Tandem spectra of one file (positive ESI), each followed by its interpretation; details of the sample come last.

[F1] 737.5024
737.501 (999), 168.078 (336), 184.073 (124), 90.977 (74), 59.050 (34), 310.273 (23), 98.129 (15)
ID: Unassigned. tR 53.7 min.

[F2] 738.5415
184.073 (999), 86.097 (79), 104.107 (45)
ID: Assigned ions: 184.073 C5H15NO4P+, 104.107 C5H14NO+, 86.097 C5H12N+. [M+H]+ of PC O-34:5, C42H76NO7P (rule-based lipid annotation). tR 54.6 min.

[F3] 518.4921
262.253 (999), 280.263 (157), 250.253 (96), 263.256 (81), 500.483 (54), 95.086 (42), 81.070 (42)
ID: The ion is C34H64NO2+. tR 55.8 min.

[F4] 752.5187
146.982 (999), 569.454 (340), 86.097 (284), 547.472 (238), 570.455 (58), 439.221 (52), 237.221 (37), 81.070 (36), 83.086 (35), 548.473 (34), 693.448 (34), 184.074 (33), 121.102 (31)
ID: Fragments: 146.982 C2H5NaO4P+, 86.097 C5H12N+. The ion is C40H76NNaO8P+. Class: Glycerophospholipids. tR 56.2 min.

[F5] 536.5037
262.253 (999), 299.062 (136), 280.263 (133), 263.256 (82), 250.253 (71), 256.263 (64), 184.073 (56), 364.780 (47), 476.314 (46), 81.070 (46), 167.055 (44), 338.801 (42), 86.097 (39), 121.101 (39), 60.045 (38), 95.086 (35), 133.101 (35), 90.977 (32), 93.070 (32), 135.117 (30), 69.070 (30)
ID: Fragment formulas: 280.263 C18H34NO+, 262.253 C18H32N+, 250.253 C17H32N+. Ion C34H66NO3+, likely [M+H]+ of C34H65NO3; structure open. tR 57.1 min.

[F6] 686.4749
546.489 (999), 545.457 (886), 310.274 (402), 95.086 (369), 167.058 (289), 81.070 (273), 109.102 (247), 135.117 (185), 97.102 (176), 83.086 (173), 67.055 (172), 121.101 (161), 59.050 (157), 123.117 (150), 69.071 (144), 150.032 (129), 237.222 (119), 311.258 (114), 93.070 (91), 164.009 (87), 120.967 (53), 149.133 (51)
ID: Fragment formulas: 546.489 C35H64NO3+, 545.457 C35H61O4+, 310.274 C19H36NO2+, 95.086 C7H11+. Lipid: PE 32:3 (C37H68NO8P, [M+H]+). Sum composition; the individual chains are not resolved. tR 57.3 min.

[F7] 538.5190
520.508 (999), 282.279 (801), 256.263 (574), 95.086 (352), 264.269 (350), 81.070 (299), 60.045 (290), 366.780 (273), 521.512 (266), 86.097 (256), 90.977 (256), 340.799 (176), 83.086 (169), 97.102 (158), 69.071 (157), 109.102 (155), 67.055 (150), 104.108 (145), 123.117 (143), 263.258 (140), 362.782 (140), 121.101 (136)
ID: Fragments: 282.279 C18H36NO+, 264.269 C18H34N+, 256.263 C16H34NO+, 95.086 C7H11+, 81.070 C6H9+, 60.045 C2H6NO+. Head-group and chain ions give ceramide: Cer 18:1;O2/16:0, C34H67NO3, [M+H]+. Double-bond positions are not determined. tR 60.2 min.

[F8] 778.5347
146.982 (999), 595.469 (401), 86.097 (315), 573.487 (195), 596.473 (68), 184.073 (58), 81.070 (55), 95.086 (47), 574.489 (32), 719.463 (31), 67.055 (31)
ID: Fragments: 573.487 C35H66NaO4+, 146.982 C2H5NaO4P+, 86.097 C5H12N+. Ion C42H78NNaO8P+, likely [M+Na]+ of C42H78NO8P; structure open. Class: Glycerophospholipids. tR 60.7 min.

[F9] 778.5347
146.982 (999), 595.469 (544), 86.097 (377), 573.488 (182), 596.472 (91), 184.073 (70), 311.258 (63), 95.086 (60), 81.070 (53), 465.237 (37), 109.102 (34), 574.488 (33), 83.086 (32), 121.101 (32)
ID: Main product ions: 311.258 C17H36NaO3+, 146.982 C2H5NaO4P+, 95.086 C7H11+, 86.097 C5H12N+, 81.070 C6H9+. Ion C42H78NNaO8P+, likely [M+Na]+ of C42H78NO8P; structure open. Class: Glycerophospholipids. tR 61.0 min.

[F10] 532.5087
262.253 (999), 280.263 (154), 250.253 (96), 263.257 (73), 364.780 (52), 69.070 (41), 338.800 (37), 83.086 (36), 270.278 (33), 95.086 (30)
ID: Fragments: 280.263 C18H34NO+, 262.253 C18H32N+, 250.253 C17H32N+. Ion C35H66NO2+, likely [M+H-H2O]+ of C35H67NO3; structure open. Class: Fatty Acyls. tR 62.7 min.

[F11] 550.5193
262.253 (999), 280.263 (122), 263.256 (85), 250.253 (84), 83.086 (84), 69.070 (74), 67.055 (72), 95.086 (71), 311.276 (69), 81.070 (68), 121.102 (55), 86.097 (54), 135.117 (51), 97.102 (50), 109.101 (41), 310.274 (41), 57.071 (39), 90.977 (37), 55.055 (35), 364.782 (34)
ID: Main product ions: 280.263 C18H34NO+, 262.253 C18H32N+, 250.253 C17H32N+. Ion C35H68NO3+, likely [M+H]+ of C35H67NO3; structure open. Class: Fatty Acyls. tR 62.8 min.

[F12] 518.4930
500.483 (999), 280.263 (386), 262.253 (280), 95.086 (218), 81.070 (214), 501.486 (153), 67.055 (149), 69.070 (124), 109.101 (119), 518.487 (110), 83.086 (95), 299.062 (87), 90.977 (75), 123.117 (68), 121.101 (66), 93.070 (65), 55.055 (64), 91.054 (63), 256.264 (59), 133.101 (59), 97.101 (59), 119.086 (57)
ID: Peaks explained: 500.483 C34H62NO+, 280.263 C18H34NO+. The ion is C34H64NO2+. tR 66.3 min.

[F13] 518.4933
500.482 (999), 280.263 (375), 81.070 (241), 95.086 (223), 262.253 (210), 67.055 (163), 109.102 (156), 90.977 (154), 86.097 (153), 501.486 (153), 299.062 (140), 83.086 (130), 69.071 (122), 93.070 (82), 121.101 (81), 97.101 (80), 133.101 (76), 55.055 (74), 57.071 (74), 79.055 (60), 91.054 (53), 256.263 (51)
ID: Peaks explained: 500.482 C34H62NO+, 95.086 C7H11+, 81.070 C6H9+. Ion C34H64NO2+, likely [M+H-H2O]+ of C34H65NO3; structure open. tR 69.4 min.

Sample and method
Sample origin: Bathymodiolus brooksi
Instrument: Q Exactive
Preparation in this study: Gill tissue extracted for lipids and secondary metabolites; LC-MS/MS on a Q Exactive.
Material: gill tissue
Study: Bathymodiolus comp
Tags: metabolomics
